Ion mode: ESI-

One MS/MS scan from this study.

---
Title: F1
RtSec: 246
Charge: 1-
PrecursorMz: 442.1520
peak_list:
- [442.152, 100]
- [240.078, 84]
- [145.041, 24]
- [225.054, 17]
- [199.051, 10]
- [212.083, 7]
Peaks explained: 240.078 C13H10N3O2-, 145.041 C8H5N2O-. Ion C24H20N5O4-, likely [M-H]- of C24H21N5O4; structure open. Likely class: Diazanaphthalenes. Estimated probability 1.00.
Possible structures for C24H21N5O4 [M-H]- (probability): 0.39 BRD-K35234321-001-01-9, CC1C(=O)N2c3ccccc3C3(O)CC4C(=O)NC(C)(c5nc6ccccc6c(=O)n54)N1C23; 0.04 CC1C(=O)N2C3N1c1ccccc1C3(O)CC1C(=O)NC2(C)c2nc3ccccc3c(=O)n21; 0.57 none of these
